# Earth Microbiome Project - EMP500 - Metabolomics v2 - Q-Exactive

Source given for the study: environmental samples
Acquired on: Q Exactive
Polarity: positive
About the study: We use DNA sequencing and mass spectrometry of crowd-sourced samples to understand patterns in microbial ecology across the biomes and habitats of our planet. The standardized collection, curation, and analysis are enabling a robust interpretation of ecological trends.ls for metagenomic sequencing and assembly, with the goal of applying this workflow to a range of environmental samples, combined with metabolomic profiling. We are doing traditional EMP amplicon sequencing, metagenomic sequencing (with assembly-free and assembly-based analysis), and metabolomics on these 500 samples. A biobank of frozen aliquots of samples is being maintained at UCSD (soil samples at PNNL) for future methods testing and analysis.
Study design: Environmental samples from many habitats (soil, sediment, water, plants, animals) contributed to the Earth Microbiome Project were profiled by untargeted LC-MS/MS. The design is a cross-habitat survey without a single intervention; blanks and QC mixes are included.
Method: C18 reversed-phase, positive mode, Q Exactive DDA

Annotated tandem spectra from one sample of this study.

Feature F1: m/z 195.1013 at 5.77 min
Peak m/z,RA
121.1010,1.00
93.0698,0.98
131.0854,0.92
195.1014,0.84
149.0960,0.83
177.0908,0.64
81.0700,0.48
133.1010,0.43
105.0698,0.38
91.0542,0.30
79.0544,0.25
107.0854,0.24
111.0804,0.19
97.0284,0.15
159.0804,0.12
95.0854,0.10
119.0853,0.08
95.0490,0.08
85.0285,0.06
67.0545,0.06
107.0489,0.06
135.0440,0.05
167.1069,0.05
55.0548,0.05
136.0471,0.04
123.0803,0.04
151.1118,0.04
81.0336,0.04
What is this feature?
Composition C11H15O3+; not identified further.
Peaks: 195.1014 C11H15O3+ precursor; 177.0908 C11H13O2+ (loss of H2O); 167.1069 C10H15O2+ (loss of CO); 159.0804 C11H11O+ (loss of 2 H2O); 149.0960 C10H13O+ (loss of CH2O2); 135.0440 C8H7O2+ (loss of C3H8O); 131.0854 C10H11+ (loss of CH2O2 + H2O); 119.0853 C9H11+ (loss of C2H4O3); 111.0804 C7H11O+ (loss of C4H4O2); 107.0854 C8H11+ (loss of C3H4O3); 107.0489 C7H7O+ (loss of C4H8O2); 105.0698 C8H9+ (loss of C3H6O3); 97.0284 C5H5O2+ (loss of C6H10O); 95.0854 C7H11+ (loss of C4H4O3); 95.0490 C6H7O+ (loss of C5H8O2); 93.0698 C7H9+ (loss of C4H6O3); 91.0542 C7H7+ (loss of C4H8O3); 85.0285 C4H5O2+ (loss of C7H10O); 81.0700 C6H9+ (loss of C5H6O3); 79.0544 C6H7+ (loss of C5H8O3); 67.0545 C5H7+ (loss of C6H8O3); 55.0548 C4H7+ (loss of C7H8O3)

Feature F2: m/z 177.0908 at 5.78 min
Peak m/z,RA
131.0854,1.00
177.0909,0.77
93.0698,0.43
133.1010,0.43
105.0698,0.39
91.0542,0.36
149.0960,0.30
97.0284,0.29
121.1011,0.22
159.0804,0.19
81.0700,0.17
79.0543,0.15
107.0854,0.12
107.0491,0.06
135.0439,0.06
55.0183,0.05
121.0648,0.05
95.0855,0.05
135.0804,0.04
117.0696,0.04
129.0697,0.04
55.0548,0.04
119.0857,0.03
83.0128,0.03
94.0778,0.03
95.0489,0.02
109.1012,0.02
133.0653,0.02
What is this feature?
Composition C11H13O2+; not identified further. May be an in-source fragment of F1.
Peaks: 177.0909 C11H13O2+ precursor; 159.0804 C11H11O+ (loss of H2O); 149.0960 C10H13O+ (loss of CO); 135.0804 C9H11O+ (loss of C2H2O); 135.0439 C8H7O2+ (loss of C3H6); 131.0854 C10H11+ (loss of CH2O2); 129.0697 C10H9+ (loss of CH4O2); 121.0648 C8H9O+ (loss of C3H4O); 117.0696 C9H9+ (loss of C2H4O2); 107.0854 C8H11+ (loss of C3H2O2); 107.0491 C7H7O+ (loss of C4H6O); 105.0698 C8H9+ (loss of C3H4O2); 97.0284 C5H5O2+ (loss of C6H8); 95.0855 C7H11+ (loss of C4H2O2); 93.0698 C7H9+ (loss of C4H4O2); 91.0542 C7H7+ (loss of C4H6O2); 81.0700 C6H9+ (loss of C5H4O2); 79.0543 C6H7+ (loss of C5H6O2); 55.0183 C3H3O+ (loss of C8H10O)

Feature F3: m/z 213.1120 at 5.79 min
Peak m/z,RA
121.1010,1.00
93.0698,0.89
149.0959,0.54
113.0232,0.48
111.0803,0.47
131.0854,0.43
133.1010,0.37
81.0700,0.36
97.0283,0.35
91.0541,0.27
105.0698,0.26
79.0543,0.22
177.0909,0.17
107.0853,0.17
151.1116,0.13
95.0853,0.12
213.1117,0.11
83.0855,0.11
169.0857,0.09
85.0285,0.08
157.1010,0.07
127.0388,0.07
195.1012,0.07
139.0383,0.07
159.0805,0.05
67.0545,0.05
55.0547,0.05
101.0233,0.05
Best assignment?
Composition C11H17O4+; not identified further.
Peaks: 213.1117 C11H17O4+ precursor; 195.1012 C11H15O3+ (loss of H2O); 177.0909 C11H13O2+ (loss of 2 H2O); 169.0857 C9H13O3+ (loss of C2H4O); 159.0805 C11H11O+ (loss of 3 H2O); 151.1116 C10H15O+ (loss of CH2O3); 149.0959 C10H13O+ (loss of CH2O2 + H2O); 139.0383 C7H7O3+ (loss of C4H10O); 131.0854 C10H11+ (loss of CH6O4); 127.0388 C6H7O3+ (loss of C5H10O); 113.0232 C5H5O3+ (loss of C6H12O); 111.0803 C7H11O+ (loss of C4H6O3); 107.0853 C8H11+ (loss of C3H6O4); 105.0698 C8H9+ (loss of C3H8O4); 101.0233 C4H5O3+ (loss of C7H12O); 97.0283 C5H5O2+ (loss of C6H12O2); 95.0853 C7H11+ (loss of C4H6O4); 93.0698 C7H9+ (loss of C4H8O4); 91.0541 C7H7+ (loss of C4H10O4); 85.0285 C4H5O2+ (loss of C7H12O2); 83.0855 C6H11+ (loss of C5H6O4); 81.0700 C6H9+ (loss of C5H8O4); 79.0543 C6H7+ (loss of C5H10O4); 67.0545 C5H7+ (loss of C6H10O4); 55.0547 C4H7+ (loss of C7H10O4)

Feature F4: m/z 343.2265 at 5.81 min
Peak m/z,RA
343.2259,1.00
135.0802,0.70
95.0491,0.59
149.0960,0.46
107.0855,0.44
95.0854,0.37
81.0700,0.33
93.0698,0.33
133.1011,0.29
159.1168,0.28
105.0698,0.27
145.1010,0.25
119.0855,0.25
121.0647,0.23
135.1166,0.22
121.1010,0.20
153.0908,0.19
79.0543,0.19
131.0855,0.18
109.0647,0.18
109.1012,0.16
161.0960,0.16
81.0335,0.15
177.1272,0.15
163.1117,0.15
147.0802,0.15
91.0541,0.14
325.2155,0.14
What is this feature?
Composition C22H31O3+; not identified further.
Peaks: 343.2259 C22H31O3+ precursor; 325.2155 C22H29O2+ (loss of H2O); 177.1272 C12H17O+ (loss of C10H14O2); 163.1117 C11H15O+ (loss of C11H16O2); 161.0960 C11H13O+ (loss of C11H18O2); 159.1168 C12H15+ (loss of C10H16O3); 153.0908 C9H13O2+ (loss of C13H18O); 149.0960 C10H13O+ (loss of C12H18O2); 147.0802 C10H11O+ (loss of C12H20O2); 145.1010 C11H13+ (loss of C11H18O3); 135.0802 C9H11O+; 131.0855 C10H11+; 121.0647 C8H9O+; 119.0855 C9H11+; 109.1012 C8H13+; 109.0647 C7H9O+; 107.0855 C8H11+; 105.0698 C8H9+; 95.0854 C7H11+; 95.0491 C6H7O+; 93.0698 C7H9+; 91.0541 C7H7+; 81.0700 C6H9+; 81.0335 C5H5O+; 79.0543 C6H7+

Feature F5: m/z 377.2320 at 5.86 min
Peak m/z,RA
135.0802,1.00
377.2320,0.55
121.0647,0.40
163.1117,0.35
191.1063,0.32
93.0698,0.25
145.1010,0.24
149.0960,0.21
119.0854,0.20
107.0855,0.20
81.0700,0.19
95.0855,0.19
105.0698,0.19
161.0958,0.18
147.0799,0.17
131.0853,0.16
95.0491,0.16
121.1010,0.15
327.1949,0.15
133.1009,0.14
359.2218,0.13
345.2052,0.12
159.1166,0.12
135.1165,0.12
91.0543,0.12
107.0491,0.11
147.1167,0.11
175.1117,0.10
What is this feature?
Composition C22H33O5+; not identified further.
Peaks: 377.2320 C22H33O5+ precursor; 359.2218 C22H31O4+ (loss of H2O); 345.2052 C21H29O4+ (loss of CH4O); 327.1949 C21H27O3+ (loss of CH6O2); 191.1063 C12H15O2+ (loss of C10H18O3); 175.1117 C12H15O+; 163.1117 C11H15O+; 161.0958 C11H13O+; 159.1166 C12H15+; 149.0960 C10H13O+; 147.1167 C11H15+; 147.0799 C10H11O+; 145.1010 C11H13+; 135.0802 C9H11O+; 131.0853 C10H11+; 121.0647 C8H9O+; 119.0854 C9H11+; 107.0855 C8H11+; 107.0491 C7H7O+; 105.0698 C8H9+; 95.0855 C7H11+; 95.0491 C6H7O+; 93.0698 C7H9+; 91.0543 C7H7+; 81.0700 C6H9+

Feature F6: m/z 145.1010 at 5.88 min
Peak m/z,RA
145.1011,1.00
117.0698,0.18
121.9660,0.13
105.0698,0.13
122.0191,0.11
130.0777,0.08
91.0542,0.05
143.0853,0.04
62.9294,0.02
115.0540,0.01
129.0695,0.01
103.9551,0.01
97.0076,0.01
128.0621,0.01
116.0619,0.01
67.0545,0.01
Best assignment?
Composition C11H13+; not identified further.
Peaks: 145.1011 C11H13+ precursor; 130.0777 C10H10+•; 129.0695 C10H9+ (loss of CH4); 117.0698 C9H9+ (loss of C2H4); 115.0540 C9H7+ (loss of C2H6); 105.0698 C8H9+ (loss of C3H4); 91.0542 C7H7+ (loss of C4H6)
Ranked candidates for C11H14O [M+H-H2O]+: 4-methyl-1,2,3,4-tetrahydronaphthalen-1-ol, CC1CCC(O)c2ccccc21, p=0.04; 1-methyl-3,4-dihydro-2H-naphthalen-1-ol, CC1(O)CCCc2ccccc21, p=0.04; 2,2-dimethyl-1,3-dihydroinden-1-ol, CC1(C)Cc2ccccc2C1O, p=0.03; something else, p=0.89

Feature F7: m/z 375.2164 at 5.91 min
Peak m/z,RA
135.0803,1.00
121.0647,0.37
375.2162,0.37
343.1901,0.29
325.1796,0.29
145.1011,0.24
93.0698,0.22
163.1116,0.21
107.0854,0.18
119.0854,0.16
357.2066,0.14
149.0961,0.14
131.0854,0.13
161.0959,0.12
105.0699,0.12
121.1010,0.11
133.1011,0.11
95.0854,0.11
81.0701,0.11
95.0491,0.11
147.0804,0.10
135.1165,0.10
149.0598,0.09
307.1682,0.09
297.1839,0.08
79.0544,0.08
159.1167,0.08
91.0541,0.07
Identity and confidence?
Likely formula C22H30O5 ([M+H]+, ion C22H31O5+).
Peaks: 375.2162 C22H31O5+ precursor; 357.2066 C22H29O4+ (loss of H2O); 343.1901 C21H27O4+ (loss of CH4O); 325.1796 C21H25O3+ (loss of CH6O2); 307.1682 C21H23O2+ (loss of CH8O3); 297.1839 C20H25O2+ (loss of C2H6O3); 163.1116 C11H15O+; 161.0959 C11H13O+; 159.1167 C12H15+; 149.0961 C10H13O+; 149.0598 C9H9O2+; 147.0804 C10H11O+; 145.1011 C11H13+; 135.0803 C9H11O+; 131.0854 C10H11+; 121.0647 C8H9O+; 119.0854 C9H11+; 107.0854 C8H11+; 105.0699 C8H9+; 95.0854 C7H11+; 95.0491 C6H7O+; 93.0698 C7H9+; 91.0541 C7H7+; 81.0701 C6H9+; 79.0544 C6H7+

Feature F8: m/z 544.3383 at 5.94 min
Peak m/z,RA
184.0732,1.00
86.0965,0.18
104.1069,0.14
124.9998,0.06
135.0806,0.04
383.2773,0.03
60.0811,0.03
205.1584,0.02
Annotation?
lysophosphatidylcholine; LPC 20:4; C28H50NO7P; [M+H]+.
Peaks: 184.0732 C5H15NO4P+; 124.9998 C2H6O4P+; 104.1069 C5H14NO+; 86.0965 C5H12N+
